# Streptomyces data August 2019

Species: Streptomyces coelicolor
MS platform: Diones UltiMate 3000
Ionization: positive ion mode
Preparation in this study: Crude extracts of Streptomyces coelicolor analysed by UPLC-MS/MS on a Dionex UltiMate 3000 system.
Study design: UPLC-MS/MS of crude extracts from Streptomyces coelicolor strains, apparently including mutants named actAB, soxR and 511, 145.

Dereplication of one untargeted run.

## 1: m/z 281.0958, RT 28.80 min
- 76.0871 = 24
- 80.0984 = 22
- 130.0498 = 54 <C5H8NO3+>
- 148.1120 = 27
- 150.0373 = 25
- 152.0530 = 116 <C8H10NS+>
- 168.0473 = 245 <C8H10NOS+>
- 194.0631 = 217 <C10H12NOS+ (C3H5NO2 lost)>
- 220.9109 = 29
- 221.0741 = 48 <C11H13N2OS+ (C2H4O2 lost)>
- 222.0577 = 429 <C11H12NO2S+ (C2H5NO lost)>
- 239.0839 = 999 <C11H15N2O2S+ (C2H2O lost)>
- 263.0849 = 39
- 281.0941 = 423 <C13H17N2O3S+ precursor>
Assignment: The ion is C13H17N2O3S+.

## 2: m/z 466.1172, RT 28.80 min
- 130.0496 = 559 <C5H8NO3+>
- 162.0211 = 103 <C5H8NO3S+>
- 241.0850 = 196 <C15H13O3+>
- 273.0230 = 167 <C10H9O9+>
- 273.0573 = 328 <C15H13O3S+>
- 283.0422 = 200 <C16H11O3S+>
- 285.0754 = 290 <C16H13O5+>
- 286.0830 = 166 <C16H14O5+•>
- 291.0319 = 231 <C14H11O5S+>
- 297.0573 = 87 <C17H13O3S+>
- 299.0364 = 350 <C16H11O4S+>
- 299.0736 = 286 <C17H15O3S+>
- 301.0521 = 96 <C16H13O4S+>
- 317.0469 = 999 <C16H13O5S+>
- 319.0629 = 371 <C16H15O5S+>
- 325.0515 = 195 <C18H13O4S+>
- 343.0618 = 907 <C18H15O5S+>
- 371.0573 = 280 <C19H15O6S+ (C2H9NO3 lost)>
- 389.0680 = 163 <C19H17O7S+ (C2H7NO2 lost)>
- 394.0634 = 162
- 406.0926 = 177 <C19H20NO7S+ (C2H4O2 lost)>
- 430.0937 = 94 <C21H20NO7S+ (2 H2O lost)>
Assignment: Ion C21H24NO9S+, likely [M+H]+ of C21H23NO9S; structure open.

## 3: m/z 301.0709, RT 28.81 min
- 131.0682 = 11
- 189.0536 = 52 <C11H9O3+>
- 217.0487 = 999 <C12H9O4+ (C4H4O2 lost)>
- 243.0279 = 39
- 259.0591 = 123 <C14H11O5+ (C2H2O lost)>
- 283.0587 = 68 <C16H11O5+ (H2O lost)>
- 301.0695 = 121 <C16H13O6+ precursor>
Assignment: The ion is C16H13O6+.

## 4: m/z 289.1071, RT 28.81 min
- 69.0343 = 33
- 132.1021 = 22
- 145.0644 = 17
- 159.0802 = 109 <C11H11O+>
- 169.0650 = 63 <C12H9O+>
- 173.0955 = 25
- 174.0424 = 17
- 175.0748 = 497 <C11H11O2+>
- 177.0538 = 19
- 183.0802 = 27
- 187.0748 = 649 <C12H11O2+>
- 201.0903 = 482 <C13H13O2+ (C3H4O3 lost)>
- 203.0697 = 282 <C12H11O3+ (C4H6O2 lost)>
- 211.0746 = 22
- 215.1064 = 24
- 225.0899 = 37
- 227.1053 = 17
- 229.0850 = 999 <C14H13O3+ (C2H4O2 lost)>
- 243.1004 = 225 <C15H15O3+ (CH2O2 lost)>
- 253.0849 = 432 <C16H13O3+ (2 H2O lost)>
- 271.0953 = 301 <C16H15O4+ (H2O lost)>
- 289.1057 = 623 <C16H17O5+ precursor>
Assignment: The ion is C16H17O5+.
Possible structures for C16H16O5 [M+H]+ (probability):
0.39 5-Deoxodihydrokalafungin, CC1OC(CC(=O)O)CC2=C1C(=O)c1c(O)cccc1C2
0.61 something else

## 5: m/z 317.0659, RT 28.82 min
- 127.0400 = 76
- 151.0390 = 254 <C8H7O3+>
- 204.1044 = 73
- 217.0490 = 101 <C12H9O4+>
- 218.0518 = 103
- 255.0656 = 69 <C15H11O4+ (CH2O3 lost)>
- 259.0590 = 999 <C14H11O5+ (C2H2O2 lost)>
- 265.2950 = 72
- 273.0656 = 88
- 301.0688 = 248
Assignment: The ion is C16H13O7+.

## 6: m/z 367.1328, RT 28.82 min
- 69.0342 = 310 <C4H5O+>
- 84.0448 = 29
- 88.0396 = 34
- 112.0393 = 50 <C5H6NO2+>
- 130.0496 = 153 <C5H8NO3+>
- 150.0364 = 33
- 152.0524 = 185 <C8H10NS+>
- 162.0215 = 49 <C5H8NO3S+>
- 168.0472 = 461 <C8H10NOS+>
- 170.0627 = 137 <C8H12NOS+>
- 176.0515 = 30
- 194.0629 = 458 <C10H12NOS+>
- 206.1172 = 31
- 211.0891 = 99 <C10H15N2OS+>
- 220.0783 = 44 <C12H14NOS+>
- 221.0735 = 120 <C11H13N2OS+>
- 222.0575 = 601 <C11H12NO2S+>
- 235.0896 = 27
- 238.0887 = 223 <C12H16NO2S+>
- 239.0839 = 999 <C11H15N2O2S+>
- 263.0842 = 63 <C13H15N2O2S+>
- 281.0940 = 149 <C13H17N2O3S+ (C4H6O2 lost)>
Assignment: Ion C17H23N2O5S+, likely [M+H]+ of C17H22N2O5S; structure open.

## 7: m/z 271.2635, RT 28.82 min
- 55.0552 = 145
- 57.0707 = 671 <C4H9+>
- 69.0705 = 197 <C5H9+>
- 71.0862 = 322 <C5H11+>
- 81.0703 = 194 <C6H9+>
- 83.0862 = 282 <C6H11+>
- 85.1012 = 176 <C6H13+>
- 95.0859 = 140 <C7H11+>
- 97.1015 = 188 <C7H13+>
- 103.0756 = 437 <C5H11O2+>
- 109.1015 = 128 <C8H13+>
- 111.1168 = 45 <C8H15+>
- 112.0757 = 230
- 117.0908 = 225 <C6H13O2+>
- 131.1067 = 44 <C7H15O2+>
- 140.0702 = 124
- 175.0745 = 169
- 203.0701 = 103
- 235.1323 = 45
- 235.1685 = 52
- 253.0864 = 133
- 271.2622 = 999 <C17H35O2+ precursor>
Assignment: Ion C17H35O2+, likely [M+H]+ of C17H34O2; structure open.
Possible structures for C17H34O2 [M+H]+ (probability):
0.37 Methyl hexadecanoate, CCCCCCCCCCCCCCCC(=O)OC
0.63 something else

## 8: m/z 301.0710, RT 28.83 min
- 130.0651 = 18
- 131.0679 = 14
- 189.0540 = 53 <C11H9O3+>
- 217.0488 = 999 <C12H9O4+ (C4H4O2 lost)>
- 243.0282 = 34
- 259.0593 = 145 <C14H11O5+ (C2H2O lost)>
- 283.0591 = 68 <C16H11O5+ (H2O lost)>
- 301.0697 = 124 <C16H13O6+ precursor>
Assignment: The ion is C16H13O6+.

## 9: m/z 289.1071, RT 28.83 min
- 69.0340 = 27
- 158.1366 = 14
- 159.0800 = 84 <C11H11O+>
- 161.0592 = 46 <C10H9O2+>
- 169.0641 = 56 <C12H9O+>
- 173.0954 = 59 <C12H13O+>
- 175.0747 = 554 <C11H11O2+>
- 177.0534 = 20
- 183.0795 = 49 <C13H11O+>
- 187.0747 = 696 <C12H11O2+>
- 201.0903 = 501 <C13H13O2+ (C3H4O3 lost)>
- 203.0694 = 288 <C12H11O3+ (C4H6O2 lost)>
- 211.0742 = 46 <C14H11O2+ (C2H6O3 lost)>
- 215.1055 = 23
- 225.0900 = 68 <C15H13O2+ (CH2O2 + H2O lost)>
- 227.1056 = 26
- 229.0491 = 33
- 229.0851 = 999 <C14H13O3+ (C2H4O2 lost)>
- 243.1004 = 217 <C15H15O3+ (CH2O2 lost)>
- 253.0851 = 379 <C16H13O3+ (2 H2O lost)>
- 271.0955 = 335 <C16H15O4+ (H2O lost)>
- 289.1058 = 603 <C16H17O5+ precursor>
Assignment: The ion is C16H17O5+.
Possible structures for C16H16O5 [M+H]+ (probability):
0.39 5-Deoxodihydrokalafungin, CC1OC(CC(=O)O)CC2=C1C(=O)c1c(O)cccc1C2
0.61 something else

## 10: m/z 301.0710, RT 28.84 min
- 52.9263 = 41
- 68.9976 = 51 <C3HO2+>
- 69.9496 = 45
- 111.0080 = 458 <C5H3O3+>
- 131.0886 = 51
- 173.0593 = 270 <C11H9O2+>
- 175.0749 = 984
- 177.0540 = 849 <C10H9O3+>
- 201.0543 = 573 <C12H9O3+>
- 203.0322 = 67
- 212.9075 = 68
- 215.0689 = 421 <C13H11O3+ (C3H2O3 lost)>
- 217.0496 = 91 <C12H9O4+ (C4H4O2 lost)>
- 217.0851 = 79 <C13H13O3+ (C3O3 lost)>
- 218.0528 = 103
- 219.0548 = 256
- 243.0644 = 999 <C14H11O4+ (C2H2O2 lost)>
- 245.0448 = 50 <C13H9O5+ (C3H4O lost)>
- 248.7803 = 52
- 261.0734 = 227
- 285.0737 = 439
Assignment: The ion is C16H13O6+.

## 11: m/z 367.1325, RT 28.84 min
- 69.0342 = 306 <C4H5O+>
- 84.0448 = 27
- 88.0396 = 37
- 112.0390 = 44 <C5H6NO2+>
- 130.0496 = 183 <C5H8NO3+>
- 150.0368 = 36
- 152.0523 = 184 <C8H10NS+>
- 162.0215 = 42 <C5H8NO3S+>
- 168.0472 = 482 <C8H10NOS+>
- 170.0627 = 139 <C8H12NOS+>
- 176.0522 = 25
- 194.0628 = 432 <C10H12NOS+>
- 206.1169 = 31
- 211.0892 = 105 <C10H15N2OS+>
- 220.0787 = 40
- 221.0734 = 121 <C11H13N2OS+>
- 222.0576 = 566 <C11H12NO2S+>
- 235.0887 = 24
- 238.0889 = 197 <C12H16NO2S+>
- 239.0840 = 999 <C11H15N2O2S+>
- 263.0837 = 42 <C13H15N2O2S+>
- 281.0947 = 149 <C13H17N2O3S+ (C4H6O2 lost)>
Assignment: Ion C17H23N2O5S+, likely [M+H]+ of C17H22N2O5S; structure open.

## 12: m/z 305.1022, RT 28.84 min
- 177.0541 = 16
- 189.0908 = 12
- 199.0747 = 71 <C13H11O2+>
- 203.0695 = 54 <C12H11O3+>
- 209.0592 = 12
- 213.0901 = 12
- 217.0851 = 152 <C13H13O3+ (C3H4O3 lost)>
- 219.0642 = 16
- 223.0748 = 11
- 227.0694 = 80 <C14H11O3+ (C2H6O3 lost)>
- 241.0851 = 59 <C15H13O3+ (CH2O2 + H2O lost)>
- 243.0641 = 16
- 245.0799 = 999 <C14H13O4+ (C2H4O2 lost)>
- 259.0956 = 46 <C15H15O4+ (CH2O2 lost)>
- 263.0907 = 14
- 269.0799 = 13
- 287.0904 = 120 <C16H15O5+ (H2O lost)>
- 305.1008 = 105 <C16H17O6+ precursor>
Assignment: The ion is C16H17O6+.

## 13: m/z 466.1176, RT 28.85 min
- 84.0449 = 86 <C4H6NO+>
- 130.0495 = 533 <C5H8NO3+>
- 225.0538 = 77 <C14H9O3+>
- 241.0865 = 190 <C15H13O3+>
- 242.0945 = 72
- 273.0572 = 270 <C15H13O3S+>
- 283.0414 = 219 <C16H11O3S+>
- 285.0750 = 260 <C16H13O5+>
- 286.0824 = 215 <C16H14O5+•>
- 291.0317 = 180 <C14H11O5S+>
- 299.0366 = 372 <C16H11O4S+>
- 299.0736 = 203 <C17H15O3S+>
- 301.0506 = 86
- 317.0471 = 999 <C16H13O5S+>
- 319.0626 = 361 <C16H15O5S+>
- 325.0518 = 194 <C18H13O4S+>
- 343.0625 = 810 <C18H15O5S+>
- 345.0398 = 81
- 371.0561 = 353 <C19H15O6S+ (C2H9NO3 lost)>
- 388.0826 = 79 <C19H18NO6S+ (C2H6O3 lost)>
- 389.0695 = 177 <C19H17O7S+ (C2H7NO2 lost)>
- 406.0939 = 109 <C19H20NO7S+ (C2H4O2 lost)>
Assignment: Ion C21H24NO9S+, likely [M+H]+ of C21H23NO9S; structure open.

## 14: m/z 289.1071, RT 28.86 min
- 69.0340 = 37
- 159.0795 = 80 <C11H11O+>
- 161.0591 = 14
- 169.0644 = 42 <C12H9O+>
- 173.0957 = 46 <C12H13O+>
- 175.0748 = 532 <C11H11O2+>
- 183.0806 = 50 <C13H11O+>
- 187.0748 = 673 <C12H11O2+>
- 189.0538 = 17
- 201.0533 = 19
- 201.0903 = 425 <C13H13O2+ (C3H4O3 lost)>
- 203.0696 = 314 <C12H11O3+ (C4H6O2 lost)>
- 211.0744 = 46 <C14H11O2+ (C2H6O3 lost)>
- 213.0892 = 14
- 225.0902 = 45 <C15H13O2+ (CH2O2 + H2O lost)>
- 227.1060 = 21
- 229.0851 = 999 <C14H13O3+ (C2H4O2 lost)>
- 243.1006 = 229 <C15H15O3+ (CH2O2 lost)>
- 253.0602 = 20
- 253.0851 = 407 <C16H13O3+ (2 H2O lost)>
- 271.0954 = 357 <C16H15O4+ (H2O lost)>
- 289.1058 = 621 <C16H17O5+ precursor>
Assignment: The ion is C16H17O5+.
Possible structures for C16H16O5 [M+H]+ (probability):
0.39 5-Deoxodihydrokalafungin, CC1OC(CC(=O)O)CC2=C1C(=O)c1c(O)cccc1C2
0.61 something else

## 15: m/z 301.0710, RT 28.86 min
- 130.0650 = 22
- 131.0682 = 29
- 189.0538 = 52 <C11H9O3+>
- 217.0488 = 999 <C12H9O4+ (C4H4O2 lost)>
- 243.0284 = 44 <C13H7O5+ (C3H6O lost)>
- 259.0593 = 170 <C14H11O5+ (C2H2O lost)>
- 283.0592 = 73 <C16H11O5+ (H2O lost)>
- 301.0695 = 132 <C16H13O6+ precursor>
Assignment: The ion is C16H13O6+.

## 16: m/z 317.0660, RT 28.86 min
- 55.9531 = 60
- 60.0194 = 53
- 151.0386 = 370 <C8H7O3+>
- 217.0487 = 87 <C12H9O4+>
- 217.1524 = 68
- 249.2914 = 84
- 255.0657 = 112 <C15H11O4+ (CH2O3 lost)>
- 259.0605 = 999 <C14H11O5+ (C2H2O2 lost)>
- 273.0675 = 322
- 301.0710 = 151
Assignment: The ion is C16H13O7+.

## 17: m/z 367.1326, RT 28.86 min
- 69.0342 = 298 <C4H5O+>
- 84.0448 = 37
- 88.0395 = 40 <C3H6NO2+>
- 112.0395 = 46 <C5H6NO2+>
- 130.0496 = 186 <C5H8NO3+>
- 150.0367 = 23
- 152.0524 = 172 <C8H10NS+>
- 162.0212 = 42 <C5H8NO3S+>
- 168.0472 = 493 <C8H10NOS+>
- 170.0628 = 136 <C8H12NOS+>
- 176.0524 = 23
- 194.0628 = 419 <C10H12NOS+>
- 204.1013 = 26
- 206.1160 = 40
- 211.0892 = 102 <C10H15N2OS+>
- 220.0785 = 39
- 221.0734 = 124 <C11H13N2OS+>
- 222.0575 = 577 <C11H12NO2S+>
- 238.0887 = 239 <C12H16NO2S+>
- 239.0840 = 999 <C11H15N2O2S+>
- 263.0841 = 52 <C13H15N2O2S+>
- 281.0944 = 152 <C13H17N2O3S+ (C4H6O2 lost)>
Assignment: Ion C17H23N2O5S+, likely [M+H]+ of C17H22N2O5S; structure open. Class: Carboxylic acids and derivatives.

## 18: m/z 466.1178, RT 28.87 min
- 130.0496 = 502 <C5H8NO3+>
- 162.0209 = 77 <C5H8NO3S+>
- 225.0528 = 87
- 241.0854 = 119 <C15H13O3+>
- 259.0591 = 109 <C14H11O5+>
- 273.0573 = 299 <C15H13O3S+>
- 275.0376 = 106 <C14H11O4S+>
- 283.0409 = 95 <C16H11O3S+>
- 285.0750 = 259 <C16H13O5+>
- 286.0837 = 85
- 291.0311 = 279 <C14H11O5S+>
- 299.0357 = 321 <C16H11O4S+>
- 299.0725 = 298 <C17H15O3S+>
- 317.0468 = 999 <C16H13O5S+>
- 319.0633 = 306 <C16H15O5S+>
- 325.0531 = 250
- 343.0617 = 770 <C18H15O5S+>
- 345.0414 = 108 <C17H13O6S+>
- 371.0569 = 400 <C19H15O6S+ (C2H9NO3 lost)>
- 388.0845 = 95 <C19H18NO6S+ (C2H6O3 lost)>
- 389.0668 = 116 <C19H17O7S+ (C2H7NO2 lost)>
- 406.0959 = 91 <C19H20NO7S+ (C2H4O2 lost)>
Assignment: Ion C21H24NO9S+, likely [M+H]+ of C21H23NO9S; structure open.

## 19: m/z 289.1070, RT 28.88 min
- 69.0341 = 51 <C4H5O+>
- 159.0798 = 95 <C11H11O+>
- 161.0587 = 15
- 169.0640 = 46 <C12H9O+>
- 173.0953 = 53 <C12H13O+>
- 175.0748 = 451 <C11H11O2+>
- 183.0796 = 32
- 187.0747 = 675 <C12H11O2+>
- 189.0540 = 14
- 197.0960 = 16
- 201.0538 = 13
- 201.0902 = 488 <C13H13O2+ (C3H4O3 lost)>
- 203.0695 = 279 <C12H11O3+ (C4H6O2 lost)>
- 211.0747 = 38
- 215.1063 = 35
- 225.0900 = 49 <C15H13O2+ (CH2O2 + H2O lost)>
- 227.1057 = 36
- 229.0851 = 999 <C14H13O3+ (C2H4O2 lost)>
- 243.1008 = 219 <C15H15O3+ (CH2O2 lost)>
- 253.0850 = 386 <C16H13O3+ (2 H2O lost)>
- 271.0953 = 325 <C16H15O4+ (H2O lost)>
- 289.1057 = 622 <C16H17O5+ precursor>
Assignment: The ion is C16H17O5+.
Possible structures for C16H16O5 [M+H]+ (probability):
0.39 5-Deoxodihydrokalafungin, CC1OC(CC(=O)O)CC2=C1C(=O)c1c(O)cccc1C2
0.61 something else

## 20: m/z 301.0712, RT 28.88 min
- 130.0656 = 20
- 131.0679 = 23
- 189.0535 = 71 <C11H9O3+>
- 217.0487 = 999 <C12H9O4+ (C4H4O2 lost)>
- 241.0490 = 12
- 243.0288 = 44 <C13H7O5+ (C3H6O lost)>
- 259.0588 = 185 <C14H11O5+ (C2H2O lost)>
- 283.0594 = 64 <C16H11O5+ (H2O lost)>
- 301.0694 = 116 <C16H13O6+ precursor>
Assignment: The ion is C16H13O6+.
